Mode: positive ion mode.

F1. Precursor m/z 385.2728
strong (above 20% of base peak) | 81.070 [C6H9+] / 93.070 [C7H9+] / 95.085 [C7H11+] / 107.085 [C8H11+] / 109.101 [C8H13+] / 119.085 [C9H11+] / 121.101 [C9H13+] / 135.117 [C10H15+] / 149.132 [C11H17+] / 385.273 [C25H37O3+ precursor]
Annotation: Ion formula C25H37O3+; adduct and structure open. Confidence 1.00. Elutes at 5.5 min.

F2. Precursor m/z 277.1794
strong (above 20% of base peak) | 145.101 [C11H13+] / 159.117 [C12H15+] / 187.111 [C13H15O+] / 213.163 [C16H21+] / 231.174 [C16H23O+] / 259.169 [C17H23O2+] / 277.179 [C17H25O3+ precursor]
weak (below 20%) | 105.070 [C8H9+] / 205.122 [C13H17O2+] / 241.158 [C17H21O+]
Annotation: Ion formula C17H25O3+; adduct and structure open. Confidence 0.99. Elutes at 5.5 min.

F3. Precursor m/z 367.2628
strong (above 20% of base peak) | 367.262 [C25H35O2+ precursor]
weak (below 20%) | 81.071 [C6H9+] / 95.085 [C7H11+] / 107.085 [C8H11+] / 109.101 [C8H13+] / 119.085 [C9H11+] / 121.101 [C9H13+] / 133.101 [C10H13+] / 159.116 [C12H15+] / 349.252 [C25H33O+]
Annotation: Ion formula C25H35O2+; adduct and structure open. Confidence 1.00. Elutes at 5.5 min.

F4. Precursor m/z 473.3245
strong (above 20% of base peak) | 157.101 [C12H13+] / 253.195 [C19H25+] / 271.205 [C19H27O+] / 395.294 [C27H39O2+]
weak (below 20%) | 95.049 [C6H7O+] / 121.101 [C9H13+] / 147.117 [C11H15+] / 159.117 [C12H15+] / 455.258 / 455.315 [C29H43O4+]
Annotation: Ion formula C29H45O5+; adduct and structure open. Possibly formed in the source. Confidence 0.99. Elutes at 5.6 min.

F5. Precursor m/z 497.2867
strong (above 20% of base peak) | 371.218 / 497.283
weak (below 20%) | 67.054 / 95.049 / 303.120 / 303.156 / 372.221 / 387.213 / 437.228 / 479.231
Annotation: Unknown. Elutes at 5.6 min.

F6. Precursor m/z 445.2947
strong (above 20% of base peak) | 85.065 [C5H9O+] / 95.049 [C6H7O+] / 113.059 [C6H9O2+] / 267.174 [C19H23O+] / 297.221 [C21H29O+] / 351.231 [C24H31O2+] / 391.262 [C27H35O2+] / 409.273 [C27H37O3+] / 427.283 [C27H39O4+] / 445.294 [C27H41O5+ precursor]
Annotation: Ion formula C27H41O5+; adduct and structure open. Confidence 1.00. Elutes at 5.6 min.

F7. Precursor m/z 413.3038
strong (above 20% of base peak) | 253.195 [C19H25+] / 395.294 [C27H39O2+]
weak (below 20%) | 147.117 [C11H15+] / 157.101 [C12H13+] / 159.117 [C12H15+] / 171.117 [C13H15+] / 254.198 / 271.205 [C19H27O+] / 337.252 / 413.304 [C27H41O3+ precursor]
Annotation: Level 3: related to the [M+H-H2O]+ ion of diosgenin, CC1CCC2(OC1)OC1CC3C4CC=C5CC(O)CCC5(C)C4CCC3(C)C1C2C, with +O (+15.9949 Da). That gives C27H41O3+. Treat the relationship as a lead only. Elutes at 5.6 min.

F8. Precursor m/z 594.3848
strong (above 20% of base peak) | 100.112 [C6H14N+] / 114.055 [C5H8NO2+] / 157.097 [C7H13N2O2+] / 194.117 [C11H16NO2+] / 212.128 [C11H18NO3+] / 368.254 [C19H34N3O4+] / 439.290 [C22H39N4O5+] / 453.306 [C23H41N4O5+] / 481.301 [C24H41N4O6+] / 594.385 [C30H52N5O7+ precursor]
Annotation: Ion C30H52N5O7+, likely [M+H]+ of C30H51N5O7; structure open. Class: Peptidomimetics. Confidence 1.00. Elutes at 5.6 min.
Possible structures for C30H51N5O7 [M+H]+ (probability): 0.10 Destruxin B, CCC(C)C1N=C(O)C2CCCN2C(=O)C(CC(C)C)OC(=O)CCN=C(O)C(C)N(C)C(=O)C(C(C)C)N(C)C1=O; 0.05 Bursaphelocide-B, CCC(C)C1N=C(O)C2CCCN2C(=O)C(C(C)CC)OC(=O)CCN=C(O)C(C)N(C)C(=O)C(C(C)C)N(C)C1=O; 0.85 something else

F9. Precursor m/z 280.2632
strong (above 20% of base peak) | 70.065 [C4H8N+] / 280.263 [C18H34NO+ precursor]
weak (below 20%) | 71.068 / 81.070 / 95.085 / 262.253
Annotation: Ion formula C18H34NO+; adduct and structure open. Confidence 0.99. Elutes at 5.6 min.

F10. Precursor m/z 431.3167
strong (above 20% of base peak) | 119.085 [C9H11+] / 133.065 [C9H9O+] / 214.107 / 253.195 [C19H25+] / 271.205 [C19H27O+] / 413.303 [C27H41O3+] / 431.316 [C27H43O4+ precursor]
weak (below 20%) | 157.101 [C12H13+] / 272.209 / 412.284
Annotation: Ion C27H43O4+, likely [M+H]+ of C27H42O4; structure open. Confidence 0.96. Elutes at 5.6 min.

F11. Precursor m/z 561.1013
strong (above 20% of base peak) | 273.039 [C14H9O6+] / 481.091 [C28H17O8+] / 497.086 [C28H17O9+] / 499.102 [C28H19O9+] / 515.097 [C28H19O10+] / 519.198 / 520.201 / 525.080 [C29H17O10+] / 543.091 [C29H19O11+] / 561.101 [C29H21O12+ precursor]
Annotation: Ion C29H21O12+, likely [M+H]+ of C29H20O12; structure open. Confidence 0.95. Elutes at 5.7 min.
Possible structures for C29H20O12 [M+H]+ (probability): 0.13 Alternarlactone B, COc1cc(O)c2c(c1)C1=CC(=O)C3(O)Oc4c(O)cc5oc(=O)c6c(O)cc(OC)cc6c5c4C3C1(C)OC2=O; 0.10 Verrulactone E, COc1cc(O)c2c(c1)C1=CC(=O)C3(O)c4c(OC)cc(O)c5c(=O)oc6cc(O)c(O)c(c6c45)C3C1(C)OC2=O; 0.77 something else

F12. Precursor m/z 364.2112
strong (above 20% of base peak) | 95.085 [C7H11+] / 105.070 [C8H9+] / 107.085 [C8H11+] / 119.085 [C9H11+] / 130.050 [C5H8NO3+] / 133.101 [C10H13+] / 147.117 [C11H15+] / 161.132 [C12H17+] / 189.163 [C14H21+] / 217.158 [C15H21O+]
Annotation: Ion formula C20H30NO5+; adduct and structure open. Confidence 1.00. Elutes at 5.7 min.

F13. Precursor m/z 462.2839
strong (above 20% of base peak) | 111.080 [C7H11O+] / 170.117 [C9H16NO2+] / 214.107 [C10H16NO4+] / 306.169 [C17H24NO4+] / 462.284 [C26H40NO6+ precursor]
weak (below 20%) | 137.060 [C8H9O2+] / 231.174 [C16H23O+] / 324.180 [C17H26NO5+] / 408.252 [C26H34NO3+] / 426.263 [C26H36NO4+]
Annotation: Ion formula C26H40NO6+; adduct and structure open. Confidence 1.00. Elutes at 5.7 min.

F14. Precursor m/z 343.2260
strong (above 20% of base peak) | 109.101 [C8H13+] / 343.224 [C22H31O3+ precursor]
weak (below 20%) | 67.054 [C5H7+] / 95.049 [C6H7O+] / 107.085 [C8H11+] / 123.044 [C7H7O2+] / 145.101 [C11H13+] / 147.117 [C11H15+] / 155.070 [C8H11O3+] / 189.163 [C14H21+]
Annotation: Ion formula C22H31O3+; adduct and structure open. Class: Prenol lipids. Confidence 1.00. Elutes at 5.7 min.

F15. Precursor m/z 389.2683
strong (above 20% of base peak) | 81.070 [C6H9+] / 95.085 [C7H11+] / 107.085 [C8H11+] / 109.101 [C8H13+] / 121.101 [C9H13+] / 135.117 [C10H15+] / 147.117 [C11H15+] / 325.252 [C23H33O+] / 343.262 [C23H35O2+] / 389.264 [C24H37O4+ precursor]
Annotation: Ion formula C24H37O4+; adduct and structure open. Confidence 0.99. Elutes at 5.7 min.

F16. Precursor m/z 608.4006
strong (above 20% of base peak) | 58.065 [C3H8N+] / 114.055 [C5H8NO2+] / 157.097 [C7H13N2O2+] / 194.117 [C11H16NO2+] / 453.306 [C23H41N4O5+] / 481.301 [C24H41N4O6+] / 608.400 [C31H54N5O7+ precursor]
weak (below 20%) | 100.112 [C6H14N+] / 175.107 [C7H15N2O3+] / 271.165 [C13H23N2O4+]
Annotation: Ion formula C31H54N5O7+; adduct and structure open. Class: Peptidomimetics. Confidence 1.00. Elutes at 5.7 min.

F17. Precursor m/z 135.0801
strong (above 20% of base peak) | 79.054 [C6H7+] / 107.049 [C7H7O+] / 107.085 [C8H11+] / 135.081 [C9H11O+ precursor]
weak (below 20%) | 91.054 [C7H7+] / 93.070 [C7H9+] / 95.049 [C6H7O+] / 105.070 [C8H9+] / 108.089 / 109.065 [C7H9O+]
Annotation: Ion formula C9H11O+; adduct and structure open. Confidence 1.00. Elutes at 5.7 min.

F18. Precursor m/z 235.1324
strong (above 20% of base peak) | 235.132 [C14H19O3+ precursor]
weak (below 20%) | 119.085 [C9H11+] / 147.117 [C11H15+] / 157.101 [C12H13+] / 159.117 [C12H15+] / 175.111 [C12H15O+] / 185.096 [C13H13O+] / 189.127 [C13H17O+] / 193.122 [C12H17O2+] / 203.106 [C13H15O2+]
Annotation: Ion formula C14H19O3+; adduct and structure open. Confidence 1.00. Elutes at 5.8 min.

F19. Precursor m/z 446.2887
strong (above 20% of base peak) | 105.070 [C8H9+] / 119.085 [C9H11+] / 161.132 [C12H17+] / 168.102 [C9H14NO2+] / 177.088 / 214.107 [C10H16NO4+] / 261.185 [C17H25O2+] / 428.279 [C26H38NO4+]
weak (below 20%) | 189.127 [C13H17O+] / 410.270
Annotation: Ion formula C26H40NO5+; adduct and structure open. Confidence 1.00. Elutes at 5.8 min.

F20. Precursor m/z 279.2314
strong (above 20% of base peak) | 57.070 [C4H9+] / 67.054 [C5H7+] / 70.065 / 81.070 [C6H9+] / 95.085 [C7H11+] / 109.101 [C8H13+] / 123.117 [C9H15+] / 127.112 [C8H15O+] / 149.023 / 279.231 [C18H31O2+ precursor]
Annotation: The ion is best explained as C18H31O2+. Elutes at 5.8 min.

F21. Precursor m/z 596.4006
strong (above 20% of base peak) | 58.065 [C3H8N+] / 114.055 [C5H8NO2+] / 157.097 [C7H13N2O2+] / 175.108 [C7H15N2O3+] / 182.117 [C10H16NO2+] / 295.201 [C16H27N2O3+] / 469.301 [C23H41N4O6+] / 596.401 [C30H54N5O7+ precursor]
weak (below 20%) | 100.112 [C6H14N+] / 213.160 [C11H21N2O2+]
Annotation: Ion C30H54N5O7+, likely [M+H]+ of C30H53N5O7; structure open. Class: Peptidomimetics. Confidence 0.99. Elutes at 5.9 min.

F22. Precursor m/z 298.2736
strong (above 20% of base peak) | 225.163 / 280.263 [C18H34NO+]
weak (below 20%) | 67.054 [C5H7+] / 69.070 [C5H9+] / 81.070 [C6H9+] / 95.085 [C7H11+] / 109.101 [C8H13+] / 250.253 [C17H32N+] / 252.069 / 281.266
Annotation: Ion formula C18H36NO2+; adduct and structure open. Confidence 1.00. Elutes at 5.9 min.

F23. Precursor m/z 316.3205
strong (above 20% of base peak) | 106.086 / 316.320 [C19H42NO2+ precursor]
weak (below 20%) | 57.070 [C4H9+] / 70.065 / 71.086 [C5H11+] / 72.044 / 85.101 [C6H13+] / 88.076 / 102.091 / 298.309
Annotation: Ion formula C19H42NO2+; adduct and structure open. Confidence 1.00. Elutes at 6.0 min.

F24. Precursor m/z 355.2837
strong (above 20% of base peak) | 67.054 [C5H7+] / 81.070 [C6H9+] / 83.085 [C6H11+] / 95.085 [C7H11+] / 109.101 [C8H13+] / 121.101 [C9H13+] / 123.117 [C9H15+] / 245.226 [C18H29+] / 263.237 [C18H31O+] / 337.273 [C21H37O3+]
Annotation: Ion formula C21H39O4+; adduct and structure open. Confidence 1.00. Elutes at 6.0 min.

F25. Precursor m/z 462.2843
strong (above 20% of base peak) | 170.117 [C9H16NO2+] / 213.163 [C16H21+] / 214.107 [C10H16NO4+] / 231.174 [C16H23O+] / 306.169 [C17H24NO4+] / 408.253 [C26H34NO3+] / 426.263 [C26H36NO4+]
weak (below 20%) | 111.080 [C7H11O+] / 380.258 [C25H34NO2+] / 444.273 [C26H38NO5+]
Annotation: Ion formula C26H40NO6+; adduct and structure open. Confidence 1.00. Elutes at 6.0 min.

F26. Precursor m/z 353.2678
strong (above 20% of base peak) | 67.054 [C5H7+] / 81.070 [C6H9+] / 93.070 [C7H9+] / 95.085 [C7H11+] / 107.085 [C8H11+] / 109.101 [C8H13+] / 121.101 [C9H13+] / 135.117 [C10H15+] / 243.210 [C18H27+] / 261.221 [C18H29O+]
Annotation: Lipid MG 18:3 (C21H36O4, [M+H]+); chains and positions are not fixed. Confidence 0.93. Elutes at 6.1 min.

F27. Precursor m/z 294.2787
strong (above 20% of base peak) | 86.060 [C4H8NO+] / 95.085 [C7H11+] / 294.279 [C19H36NO+ precursor]
weak (below 20%) | 67.054 [C5H7+] / 69.070 [C5H9+] / 81.070 [C6H9+] / 83.085 [C6H11+] / 97.101 [C7H13+] / 109.101 [C8H13+] / 264.268 [C18H34N+]
Annotation: Ion formula C19H36NO+; adduct and structure open. Confidence 0.99. Elutes at 6.1 min.

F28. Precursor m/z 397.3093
strong (above 20% of base peak) | 69.070 [C5H9+] / 253.195 [C19H25+] / 397.309 [C27H41O2+ precursor]
weak (below 20%) | 109.101 [C8H13+] / 147.117 [C11H15+] / 157.101 [C12H13+] / 159.117 [C12H15+] / 161.132 [C12H17+] / 215.179 [C16H23+] / 254.198
Annotation: Ion formula C27H41O2+; adduct and structure open. Confidence 1.00. Elutes at 6.1 min.

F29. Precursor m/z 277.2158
strong (above 20% of base peak) | 67.054 [C5H7+] / 81.070 [C6H9+] / 93.070 [C7H9+] / 121.101 [C9H13+] / 123.117 [C9H15+] / 147.117 [C11H15+] / 217.195 [C16H25+] / 277.216 [C18H29O2+ precursor]
weak (below 20%) | 107.085 [C8H11+] / 207.138 [C13H19O2+]
Annotation: Ion formula C18H29O2+; adduct and structure open. Class: Fatty Acyls. Possibly formed in the source. Confidence 1.00. Elutes at 6.1 min.

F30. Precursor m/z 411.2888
strong (above 20% of base peak) | 85.065 [C5H9O+] / 113.059 [C6H9O2+] / 182.117 / 214.107 / 269.190 [C19H25O+] / 411.287 [C27H39O3+ precursor]
weak (below 20%) | 67.054 [C5H7+] / 159.117 [C12H15+] / 251.179 [C19H23+] / 393.278 [C27H37O2+]
Annotation: Ion formula C27H39O3+; adduct and structure open. Confidence 1.00. Elutes at 6.1 min.

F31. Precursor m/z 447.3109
strong (above 20% of base peak) | 85.065 [C5H9O+] / 113.060 [C6H9O2+] / 214.107 / 269.190 [C19H25O+] / 411.289 [C27H39O3+] / 429.299 [C27H41O4+] / 447.310 [C27H43O5+ precursor]
weak (below 20%) | 251.179 / 299.236 [C21H31O+] / 393.278 [C27H37O2+]
Annotation: Ion formula C27H43O5+; adduct and structure open. Class: Steroids and steroid derivatives. Confidence 1.00. Elutes at 6.1 min.

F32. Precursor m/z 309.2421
strong (above 20% of base peak) | 67.054 [C5H7+] / 81.070 [C6H9+] / 85.028 [C4H5O2+] / 93.070 [C7H9+] / 95.085 [C7H11+] / 119.085 [C9H11+] / 121.101 [C9H13+] / 129.054 [C6H9O3+] / 133.101 [C10H13+] / 217.195 [C16H25+]
Annotation: Ion formula C19H33O3+; adduct and structure open. Confidence 1.00. Elutes at 6.1 min.

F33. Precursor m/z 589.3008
strong (above 20% of base peak) | 70.065 [C4H8N+] / 169.133 [C9H17N2O+] / 365.185 [C22H25N2O3+] / 393.180 [C23H25N2O4+]
weak (below 20%) | 116.070 [C5H10NO2+] / 120.081 [C8H10N+] / 197.128 [C10H17N2O2+] / 213.123 [C10H17N2O3+] / 561.305 [C32H41N4O5+] / 589.300 [C33H41N4O6+ precursor]
Annotation: Ion C33H41N4O6+, likely [M+H]+ of C33H40N4O6; structure open. Class: Peptidomimetics. Confidence 1.00. Elutes at 6.2 min.
Possible structures for C33H40N4O6 [M+H]+ (probability): 0.21 CC(C)C1NC(=O)C2CCCN2C(=O)C(Cc2ccccc2)NC(=O)C(Cc2ccccc2)OC(=O)C2CCCN2C1=O (in silico); 0.79 something else

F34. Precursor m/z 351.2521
strong (above 20% of base peak) | 71.085 [C5H11+] / 81.070 [C6H9+] / 93.070 [C7H9+] / 95.085 [C7H11+] / 99.080 [C6H11O+] / 121.101 [C9H13+] / 135.117 [C10H15+] / 179.143 [C12H19O+] / 277.216 [C18H29O2+] / 351.254 [C21H35O4+ precursor]
Annotation: Ion formula C21H35O4+; adduct and structure open. Confidence 1.00. Elutes at 6.2 min.

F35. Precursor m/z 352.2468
strong (above 20% of base peak) | 71.085 [C5H11+] / 81.070 [C6H9+] / 93.070 [C7H9+] / 95.085 [C7H11+] / 99.080 [C6H11O+] / 107.085 [C8H11+] / 151.112 [C10H15O+] / 179.143 [C12H19O+] / 292.227 [C18H30NO2+] / 352.248 [C20H34NO4+ precursor]
Annotation: Ion formula C20H34NO4+; adduct and structure open. Confidence 1.00. Elutes at 6.2 min.

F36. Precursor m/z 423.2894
strong (above 20% of base peak) | 59.049 [C3H7O+] / 423.289 [C28H39O3+ precursor]
weak (below 20%) | 69.070 [C5H9+] / 81.070 [C6H9+] / 95.085 [C7H11+] / 99.080 [C6H11O+] / 107.085 [C8H11+] / 123.117 [C9H15+] / 189.091 [C12H13O2+] / 405.279 [C28H37O2+]
Annotation: Best ion formula, uncertain: C28H39O3+. Confidence 0.83. Elutes at 6.2 min.

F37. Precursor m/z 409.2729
strong (above 20% of base peak) | 321.257 [C24H33+] / 349.252 [C25H33O+]
weak (below 20%) | 107.085 / 135.117 [C10H15+] / 185.132 [C14H17+] / 213.127 [C15H17O+] / 255.174 [C18H23O+] / 322.260 / 350.255 / 409.272 [C27H37O3+ precursor]
Annotation: Ion formula C27H37O3+; adduct and structure open. Confidence 0.96. Elutes at 6.2 min.

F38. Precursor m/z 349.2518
strong (above 20% of base peak) | 349.252 [C25H33O+ precursor]
weak (below 20%) | 81.070 [C6H9+] / 95.085 [C7H11+] / 107.085 [C8H11+] / 109.101 [C8H13+] / 135.117 [C10H15+] / 185.132 [C14H17+] / 189.163 [C14H21+] / 213.127 [C15H17O+] / 321.257 [C24H33+]
Annotation: Ion formula C25H33O+; adduct and structure open. Confidence 0.93. Elutes at 6.2 min.

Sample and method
Species: Alternaria
Mass spectrometer: Q Exactive
Method: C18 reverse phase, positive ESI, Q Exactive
Material: fungal culture extract
Time: 3 weeks
Extract: ethyl acetate
Project: Chemical and Genetic Fungal Diversity
MassIVE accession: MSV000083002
